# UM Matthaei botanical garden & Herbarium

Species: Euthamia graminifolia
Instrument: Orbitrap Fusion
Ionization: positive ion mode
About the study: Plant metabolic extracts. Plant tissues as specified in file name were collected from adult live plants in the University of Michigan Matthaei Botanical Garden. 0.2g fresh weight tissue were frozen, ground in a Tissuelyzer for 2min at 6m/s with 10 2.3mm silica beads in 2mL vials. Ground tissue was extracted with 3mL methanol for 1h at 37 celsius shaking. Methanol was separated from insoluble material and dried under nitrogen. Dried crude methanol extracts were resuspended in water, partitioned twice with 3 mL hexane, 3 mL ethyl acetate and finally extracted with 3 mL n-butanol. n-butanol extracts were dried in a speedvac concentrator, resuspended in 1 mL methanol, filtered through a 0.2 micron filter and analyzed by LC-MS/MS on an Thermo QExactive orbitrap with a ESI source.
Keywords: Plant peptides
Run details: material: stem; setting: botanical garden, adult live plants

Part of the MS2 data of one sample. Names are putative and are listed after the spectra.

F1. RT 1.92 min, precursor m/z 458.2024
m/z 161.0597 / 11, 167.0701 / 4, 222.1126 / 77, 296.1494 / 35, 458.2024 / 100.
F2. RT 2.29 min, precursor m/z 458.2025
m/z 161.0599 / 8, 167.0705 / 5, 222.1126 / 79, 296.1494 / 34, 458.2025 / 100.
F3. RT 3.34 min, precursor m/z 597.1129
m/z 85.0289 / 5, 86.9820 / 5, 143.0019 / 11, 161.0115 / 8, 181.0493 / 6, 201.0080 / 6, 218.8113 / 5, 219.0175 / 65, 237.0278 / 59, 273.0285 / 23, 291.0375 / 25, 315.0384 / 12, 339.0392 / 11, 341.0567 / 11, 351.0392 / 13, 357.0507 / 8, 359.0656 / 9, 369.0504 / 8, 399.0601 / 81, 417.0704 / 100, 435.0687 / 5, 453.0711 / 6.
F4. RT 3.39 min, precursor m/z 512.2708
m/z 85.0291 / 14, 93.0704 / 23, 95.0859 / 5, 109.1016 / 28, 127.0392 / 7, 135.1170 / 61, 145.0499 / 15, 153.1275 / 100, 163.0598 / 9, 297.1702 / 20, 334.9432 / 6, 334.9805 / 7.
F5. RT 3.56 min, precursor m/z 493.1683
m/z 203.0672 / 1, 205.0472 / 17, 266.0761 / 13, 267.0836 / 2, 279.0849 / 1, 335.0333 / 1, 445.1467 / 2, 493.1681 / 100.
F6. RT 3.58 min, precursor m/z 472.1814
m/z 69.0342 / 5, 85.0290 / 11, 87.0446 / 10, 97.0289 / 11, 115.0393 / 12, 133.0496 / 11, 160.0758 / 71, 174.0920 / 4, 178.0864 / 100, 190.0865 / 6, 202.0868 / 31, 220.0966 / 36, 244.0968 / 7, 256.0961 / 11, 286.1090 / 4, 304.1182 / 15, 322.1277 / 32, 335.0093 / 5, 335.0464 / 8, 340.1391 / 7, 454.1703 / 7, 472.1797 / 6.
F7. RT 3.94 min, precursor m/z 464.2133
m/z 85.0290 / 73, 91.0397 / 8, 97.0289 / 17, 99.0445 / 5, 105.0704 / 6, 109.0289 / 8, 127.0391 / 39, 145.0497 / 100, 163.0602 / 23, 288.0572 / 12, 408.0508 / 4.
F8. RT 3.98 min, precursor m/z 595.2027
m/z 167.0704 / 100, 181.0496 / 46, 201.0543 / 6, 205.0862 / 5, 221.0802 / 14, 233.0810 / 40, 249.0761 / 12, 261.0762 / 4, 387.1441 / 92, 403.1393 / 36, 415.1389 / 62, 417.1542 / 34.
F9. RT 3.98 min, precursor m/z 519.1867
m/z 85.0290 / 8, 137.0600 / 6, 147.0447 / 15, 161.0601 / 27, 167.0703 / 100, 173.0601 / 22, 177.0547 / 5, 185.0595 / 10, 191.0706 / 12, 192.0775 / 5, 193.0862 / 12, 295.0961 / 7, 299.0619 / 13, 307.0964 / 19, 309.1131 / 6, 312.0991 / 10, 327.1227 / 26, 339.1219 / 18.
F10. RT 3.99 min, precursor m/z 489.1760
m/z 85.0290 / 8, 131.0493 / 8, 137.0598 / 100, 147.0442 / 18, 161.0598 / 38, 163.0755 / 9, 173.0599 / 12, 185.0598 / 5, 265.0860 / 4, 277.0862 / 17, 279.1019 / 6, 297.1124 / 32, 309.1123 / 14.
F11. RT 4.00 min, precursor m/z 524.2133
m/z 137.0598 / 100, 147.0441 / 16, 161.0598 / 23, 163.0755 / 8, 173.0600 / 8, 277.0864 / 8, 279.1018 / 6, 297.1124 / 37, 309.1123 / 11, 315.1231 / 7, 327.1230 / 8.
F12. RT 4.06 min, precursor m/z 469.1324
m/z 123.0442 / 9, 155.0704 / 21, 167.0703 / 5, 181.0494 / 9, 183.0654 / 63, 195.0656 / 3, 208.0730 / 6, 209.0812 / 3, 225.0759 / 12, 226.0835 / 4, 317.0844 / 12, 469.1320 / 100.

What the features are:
F1 (458.2024): Ion formula probably C21H32NO10+. Confidence 0.61.
Peaks:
  161.0597 C10H9O2+
  167.0701 C9H11O3+
  222.1126 C12H16NO3+
  296.1494 C15H22NO5+
  458.2024 precursor
F2 (458.2025): Ion formula probably C21H32NO10+.
Peaks:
  161.0599 C10H9O2+
  167.0705 C9H11O3+
  222.1126 C12H16NO3+
  296.1494 C15H22NO5+
  458.2025 precursor
F3 (597.1129): Unassigned.
F4 (512.2708): Ion C22H42NO12+, likely [M+NH4]+ of C22H38O12; structure open. Likely class: Prenol lipids. Confidence 0.99.
Peaks:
  85.0291 C4H5O2+
  93.0704 C7H9+
  95.0859 C7H11+
  109.1016 C8H13+
  127.0392 C6H7O3+
  135.1170 C10H15+
  145.0499 C6H9O4+
  153.1275 C10H17O+
  163.0598 C6H11O5+
F5 (493.1683): Ion C22H30NaO11+, likely [M+Na]+ of C22H30O11; structure open.
Peaks:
  203.0672 C10H12NaO3+
  205.0472 C9H10NaO4+
  266.0761 C11H15NaO6+•
  267.0836 C11H16NaO6+
  279.0849 C12H16NaO6+
  445.1467 C21H26NaO9+
  493.1681 precursor
Chance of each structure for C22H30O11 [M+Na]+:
  COc1cc(C(O)C(CO)Oc2c(OC)cc(C(O)C(O)CO)cc2OC)cc(OC)c1O (in silico): 0.18
  something else: 0.82
F6 (472.1814): Ion C21H30NO11+, likely [M+H]+ of C21H29NO11; structure open.
Peaks:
  69.0342 C4H5O+
  85.0290 C4H5O2+
  87.0446 C4H7O2+
  97.0289 C5H5O2+
  115.0393 C5H7O3+
  133.0496 C5H9O4+
  160.0758 C10H10NO+
  174.0920 C11H12NO+
  178.0864 C10H12NO2+
  190.0865 C11H12NO2+
  202.0868 C12H12NO2+
  220.0966 C12H14NO3+
  244.0968 C14H14NO3+
  304.1182 C16H18NO5+
  340.1391 C16H22NO7+
  454.1703 C21H28NO10+
  472.1797 precursor
Chance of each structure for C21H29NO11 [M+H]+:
  OCCc1c[nH]c2cccc(OC3OC(COC4OCC(O)(CO)C4O)C(O)C(O)C3O)c12 (in silico): 0.13
  OCCc1c[nH]c2ccc(OC3OC(COC4OCC(O)(CO)C4O)C(O)C(O)C3O)cc12 (in silico): 0.03
  something else: 0.84
F7 (464.2133): Ion C20H34NO11+, likely [M+NH4]+ of C20H30O11; structure open. Likely class: Organooxygen compounds.
Peaks:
  85.0290 C4H5O2+
  91.0397 C3H7O3+
  97.0289 C5H5O2+
  99.0445 C5H7O2+
  105.0704 C8H9+
  109.0289 C6H5O2+
  127.0391 C6H7O3+
  145.0497 C6H9O4+
  163.0602 C6H11O5+
  288.0572 C7H14NO11+
Chance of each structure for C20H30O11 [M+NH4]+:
  OCC1OC(OCC2OC(OCCc3ccccc3)C(O)C(O)C2O)C(O)C(O)C1O: 0.13
  Phenethyl sophoroside, OCC1OC(OC2C(OCCc3ccccc3)OC(CO)C(O)C2O)C(O)C(O)C1O: 0.07
  something else: 0.80
F8 (595.2027): The ion is C28H35O14+. Likely class: Lignan glycosides.
Peaks:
  167.0704 C9H11O3+
  181.0496 C9H9O4+
  201.0543 C12H9O3+
  205.0862 C12H13O3+
  233.0810 C13H13O4+
  249.0761 C13H13O5+
  261.0762 C14H13O5+
  387.1441 C21H23O7+
  403.1393 C21H23O8+
  415.1389 C22H23O8+
  417.1542 C22H25O8+
F9 (519.1867): Ion formula probably C26H31O11+.
Peaks:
  85.0290 C4H5O2+
  137.0600 C8H9O2+
  147.0447 C9H7O2+
  161.0601 C10H9O2+
  167.0703 C9H11O3+
  173.0601 C11H9O2+
  177.0547 C10H9O3+
  185.0595 C12H9O2+
  191.0706 C11H11O3+
  193.0862 C11H13O3+
  295.0961 C18H15O4+
  299.0619 C9H15O11+
  307.0964 C19H15O4+
  309.1131 C19H17O4+
  327.1227 C19H19O5+
F10 (489.1760): Level 3: related to the [M+H-H2O]+ ion of Dehydrodiconiferyl alcohol 4-O-beta-D-glucopyranoside, COc1cc(C2Oc3c(OC)cc(C=CCO)cc3C2CO)ccc1OC1OC(CO)C(O)C(O)C1O, with -CH2 (-14.0157 Da). That gives C25H29O10+. Treat the relationship as a lead only.
Peaks:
  85.0290 C4H5O2+
  131.0493 C9H7O+
  137.0598 C8H9O2+
  147.0442 C9H7O2+
  161.0598 C10H9O2+
  173.0599 C11H9O2+
  185.0598 C12H9O2+
  265.0860 C17H13O3+
  277.0862 C18H13O3+
  279.1019 C18H15O3+
  297.1124 C18H17O4+
  309.1123 C19H17O4+
F11 (524.2133): Ion C25H34NO11+, likely [M+NH4]+ of C25H30O11; structure open.
Peaks:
  137.0598 C8H9O2+
  147.0441 C9H7O2+
  161.0598 C10H9O2+
  163.0755 C10H11O2+
  173.0600 C11H9O2+
  277.0864 C18H13O3+
  279.1018 C18H15O3+
  297.1124 C18H17O4+
  315.1231 C18H19O5+
  327.1230 C19H19O5+
Chance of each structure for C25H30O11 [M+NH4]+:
  COc1cc(C2Oc3c(OC4OC(CO)C(O)C(O)C4O)cc(C=CCO)cc3C2CO)ccc1O: 0.06
  COc1cc(C2Oc3cc(C=CCO)ccc3OC2CO)ccc1OC1OC(CO)C(O)C(O)C1O (in silico): 0.04
  something else: 0.90
F12 (469.1324): Ion C19H26NaO12+, likely [M+Na]+ of C19H26O12; structure open.
Peaks:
  123.0442 C7H7O2+
  155.0704 C8H11O3+
  167.0703 C9H11O3+
  181.0494 C9H9O4+
  183.0654 C9H11O4+
  195.0656 C10H11O4+
  209.0812 C11H13O4+
  225.0759 C11H13O5+
  317.0844 C11H18NaO9+
  469.1320 precursor
